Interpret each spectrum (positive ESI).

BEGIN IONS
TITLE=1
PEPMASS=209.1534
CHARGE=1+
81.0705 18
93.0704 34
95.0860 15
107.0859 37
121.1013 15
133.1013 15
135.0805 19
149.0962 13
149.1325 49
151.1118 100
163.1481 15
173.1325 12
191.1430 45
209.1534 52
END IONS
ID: Ion formula C13H21O2+; adduct and structure open. Eluted at 8.0 min.
Peaks:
m/z 81.0705 C6H9+
m/z 93.0704 C7H9+
m/z 95.0860 C7H11+
m/z 107.0859 C8H11+
m/z 135.0805 C9H11O+ loss of C4H10O
m/z 149.0962 C10H13O+ loss of C3H8O
m/z 149.1325 C11H17+ loss of C2H4O2
m/z 151.1118 C10H15O+ loss of C3H6O
m/z 163.1481 C12H19+ loss of CH2O2
m/z 173.1325 C13H17+ loss of 2 H2O
m/z 191.1430 C13H19O+ loss of H2O
m/z 209.1534 precursor

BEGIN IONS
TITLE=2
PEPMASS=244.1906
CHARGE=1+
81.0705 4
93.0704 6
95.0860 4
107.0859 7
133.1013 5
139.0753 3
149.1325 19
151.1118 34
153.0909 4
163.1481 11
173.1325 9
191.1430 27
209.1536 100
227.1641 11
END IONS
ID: C13H26NO3+; most likely C13H22O3 as [M+NH4]+. No structure assigned. Eluted at 8.1 min.
Peaks:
m/z 81.0705 C6H9+
m/z 93.0704 C7H9+
m/z 95.0860 C7H11+
m/z 107.0859 C8H11+
m/z 149.1325 C11H17+ loss of C2H9NO3
m/z 151.1118 C10H15O+ loss of C3H11NO2
m/z 163.1481 C12H19+ loss of CH7NO3
m/z 173.1325 C13H17+ loss of H9NO3
m/z 191.1430 C13H19O+ loss of 2 H2O + NH3
m/z 209.1536 C13H21O2+ loss of H2O + NH3
m/z 227.1641 C13H23O3+ loss of NH3

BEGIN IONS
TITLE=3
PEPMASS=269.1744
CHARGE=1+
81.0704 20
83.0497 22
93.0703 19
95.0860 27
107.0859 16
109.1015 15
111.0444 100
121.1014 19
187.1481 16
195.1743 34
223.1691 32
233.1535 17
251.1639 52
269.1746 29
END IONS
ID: Ion formula C15H25O4+; adduct and structure open. Eluted at 8.1 min.
Peaks:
m/z 81.0704 C6H9+
m/z 83.0497 C5H7O+
m/z 93.0703 C7H9+
m/z 95.0860 C7H11+
m/z 107.0859 C8H11+
m/z 109.1015 C8H13+
m/z 111.0444 C6H7O2+
m/z 187.1481 C14H19+ loss of CH6O4
m/z 195.1743 C13H23O+ loss of C2H2O3
m/z 223.1691 C14H23O2+ loss of CH2O2
m/z 233.1535 C15H21O2+ loss of 2 H2O
m/z 251.1639 C15H23O3+ loss of H2O
m/z 269.1746 precursor

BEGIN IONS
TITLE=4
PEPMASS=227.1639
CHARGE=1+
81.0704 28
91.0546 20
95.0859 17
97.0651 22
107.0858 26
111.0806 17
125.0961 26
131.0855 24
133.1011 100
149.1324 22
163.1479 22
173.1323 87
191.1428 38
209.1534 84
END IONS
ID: Ion formula C13H23O3+; adduct and structure open. Eluted at 8.1 min.
Peaks:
m/z 81.0704 C6H9+
m/z 91.0546 C7H7+
m/z 95.0859 C7H11+
m/z 97.0651 C6H9O+
m/z 107.0858 C8H11+
m/z 111.0806 C7H11O+
m/z 125.0961 C8H13O+
m/z 131.0855 C10H11+ loss of C3H12O3
m/z 149.1324 C11H17+ loss of C2H6O3
m/z 163.1479 C12H19+ loss of CH2O2 + H2O
m/z 173.1323 C13H17+ loss of 3 H2O
m/z 191.1428 C13H19O+ loss of 2 H2O
m/z 209.1534 C13H21O2+ loss of H2O

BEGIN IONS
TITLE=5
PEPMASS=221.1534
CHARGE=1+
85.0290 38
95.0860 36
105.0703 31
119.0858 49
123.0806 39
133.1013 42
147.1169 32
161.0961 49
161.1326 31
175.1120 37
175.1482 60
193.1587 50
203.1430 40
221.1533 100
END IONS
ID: Ion formula C14H21O2+; adduct and structure open. Eluted at 8.1 min.
Peaks:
m/z 85.0290 C4H5O2+
m/z 95.0860 C7H11+
m/z 105.0703 C8H9+
m/z 119.0858 C9H11+
m/z 123.0806 C8H11O+ loss of C6H10O
m/z 147.1169 C11H15+ loss of C3H6O2
m/z 161.0961 C11H13O+ loss of C3H8O
m/z 161.1326 C12H17+ loss of C2H4O2
m/z 175.1120 C12H15O+ loss of C2H6O
m/z 175.1482 C13H19+ loss of CH2O2
m/z 193.1587 C13H21O+ loss of CO
m/z 203.1430 C14H19O+ loss of H2O
m/z 221.1533 precursor

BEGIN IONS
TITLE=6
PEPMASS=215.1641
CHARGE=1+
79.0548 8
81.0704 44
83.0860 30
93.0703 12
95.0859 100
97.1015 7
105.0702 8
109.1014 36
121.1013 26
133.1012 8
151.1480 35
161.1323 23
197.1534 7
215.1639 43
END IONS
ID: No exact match. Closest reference: 3-Hydroxydecanoic acid, CCCCCCCC(O)CC(=O)O ([M+H]+ 189.1485), shifted by +26.0157 (+C2H2). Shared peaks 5, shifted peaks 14. That gives C12H22O3 ([M+H]+). The link is tentative. Eluted at 8.2 min.
Peaks:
m/z 79.0548 C6H7+
m/z 81.0704 C6H9+
m/z 83.0860 C6H11+
m/z 93.0703 C7H9+
m/z 95.0859 C7H11+
m/z 97.1015 C7H13+
m/z 105.0702 C8H9+
m/z 109.1014 C8H13+
m/z 161.1323 C12H17+ loss of 3 H2O
m/z 215.1639 precursor

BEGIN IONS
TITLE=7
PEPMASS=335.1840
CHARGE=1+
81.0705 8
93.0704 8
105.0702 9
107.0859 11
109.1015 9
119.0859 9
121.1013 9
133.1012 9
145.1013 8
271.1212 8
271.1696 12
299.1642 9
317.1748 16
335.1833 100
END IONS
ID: Unassigned. Eluted at 8.3 min.

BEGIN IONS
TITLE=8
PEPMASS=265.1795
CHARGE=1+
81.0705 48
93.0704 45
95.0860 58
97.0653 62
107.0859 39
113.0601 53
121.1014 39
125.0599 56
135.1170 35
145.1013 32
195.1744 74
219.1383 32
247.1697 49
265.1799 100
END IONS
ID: Ion formula C16H25O3+; adduct and structure open. Eluted at 8.4 min.
Peaks:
m/z 81.0705 C6H9+
m/z 93.0704 C7H9+
m/z 95.0860 C7H11+
m/z 97.0653 C6H9O+
m/z 107.0859 C8H11+
m/z 113.0601 C6H9O2+
m/z 125.0599 C7H9O2+
m/z 135.1170 C10H15+
m/z 145.1013 C11H13+
m/z 195.1744 C13H23O+ loss of C3H2O2
m/z 219.1383 C14H19O2+ loss of C2H6O
m/z 247.1697 C16H23O2+ loss of H2O
m/z 265.1799 precursor

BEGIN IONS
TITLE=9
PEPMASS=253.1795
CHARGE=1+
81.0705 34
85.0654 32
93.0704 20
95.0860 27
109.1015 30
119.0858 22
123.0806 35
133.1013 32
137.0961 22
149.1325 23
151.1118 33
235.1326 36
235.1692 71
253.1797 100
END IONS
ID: Ion formula C15H25O3+; adduct and structure open. Eluted at 8.4 min.
Peaks:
m/z 81.0705 C6H9+
m/z 85.0654 C5H9O+
m/z 93.0704 C7H9+
m/z 95.0860 C7H11+
m/z 109.1015 C8H13+
m/z 119.0858 C9H11+
m/z 123.0806 C8H11O+
m/z 137.0961 C9H13O+
m/z 149.1325 C11H17+
m/z 151.1118 C10H15O+
m/z 235.1692 C15H23O2+ loss of H2O
m/z 253.1797 precursor
Possible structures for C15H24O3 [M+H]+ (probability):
0.23 9-(3,5-dimethylfuran-2-yl)-nonanoic acid, Cc1cc(C)c(CCCCCCCCC(=O)O)o1
0.77 something else

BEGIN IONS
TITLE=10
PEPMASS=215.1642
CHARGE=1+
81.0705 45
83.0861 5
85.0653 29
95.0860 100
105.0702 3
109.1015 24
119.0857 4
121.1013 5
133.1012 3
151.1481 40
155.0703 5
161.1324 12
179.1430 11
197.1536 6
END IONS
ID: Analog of 3-Hydroxydecanoic acid (CCCCCCCC(O)CC(=O)O); mass difference +26.0157, +C2H2. (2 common, 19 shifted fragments) So [M+H]+ of C12H22O3. The link is tentative. Eluted at 8.5 min.
Peaks:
m/z 81.0705 C6H9+
m/z 83.0861 C6H11+
m/z 85.0653 C5H9O+
m/z 95.0860 C7H11+
m/z 105.0702 C8H9+
m/z 109.1015 C8H13+
m/z 119.0857 C9H11+ loss of C3H12O3
m/z 161.1324 C12H17+ loss of 3 H2O
m/z 179.1430 C12H19O+ loss of 2 H2O

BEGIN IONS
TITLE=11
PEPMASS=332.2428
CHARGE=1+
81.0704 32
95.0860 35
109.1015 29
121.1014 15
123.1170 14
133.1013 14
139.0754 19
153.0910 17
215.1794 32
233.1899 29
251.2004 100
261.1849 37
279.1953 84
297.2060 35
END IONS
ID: C17H34NO5+; most likely C17H30O5 as [M+NH4]+. No structure assigned. Class: Fatty Acyls. Eluted at 8.6 min.
Peaks:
m/z 81.0704 C6H9+
m/z 95.0860 C7H11+
m/z 109.1015 C8H13+
m/z 123.1170 C9H15+
m/z 139.0754 C8H11O2+
m/z 153.0910 C9H13O2+
m/z 215.1794 C16H23+
m/z 233.1899 C16H25O+ loss of CH9NO4
m/z 251.2004 C16H27O2+ loss of CH7NO3
m/z 261.1849 C17H25O2+ loss of H9NO3
m/z 279.1953 C17H27O3+ loss of 2 H2O + NH3
m/z 297.2060 C17H29O4+ loss of H2O + NH3

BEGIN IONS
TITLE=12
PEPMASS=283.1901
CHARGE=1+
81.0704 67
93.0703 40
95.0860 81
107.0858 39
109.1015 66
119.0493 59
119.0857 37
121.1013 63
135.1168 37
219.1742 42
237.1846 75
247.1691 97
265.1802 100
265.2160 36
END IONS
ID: Ion formula C16H27O4+; adduct and structure open. Eluted at 8.7 min.
Peaks:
m/z 81.0704 C6H9+
m/z 93.0703 C7H9+
m/z 95.0860 C7H11+
m/z 107.0858 C8H11+
m/z 109.1015 C8H13+
m/z 119.0493 C8H7O+
m/z 119.0857 C9H11+
m/z 135.1168 C10H15+
m/z 219.1742 C15H23O+ loss of CH2O2 + H2O
m/z 237.1846 C15H25O2+ loss of CH2O2
m/z 247.1691 C16H23O2+ loss of 2 H2O
m/z 265.1802 C16H25O3+ loss of H2O

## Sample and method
Source given for the study: environmental samples
Mass spectrometer: Q Exactive
Study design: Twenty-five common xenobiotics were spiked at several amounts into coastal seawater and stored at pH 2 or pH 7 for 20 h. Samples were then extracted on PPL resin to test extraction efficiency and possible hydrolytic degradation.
This injection: setting: coastal seawater pier; treatment: xenobiotic mix spike; storage ph: 2; material: seawater extracted on PPL resin; time: 20 h; dose: 1 ng
Project: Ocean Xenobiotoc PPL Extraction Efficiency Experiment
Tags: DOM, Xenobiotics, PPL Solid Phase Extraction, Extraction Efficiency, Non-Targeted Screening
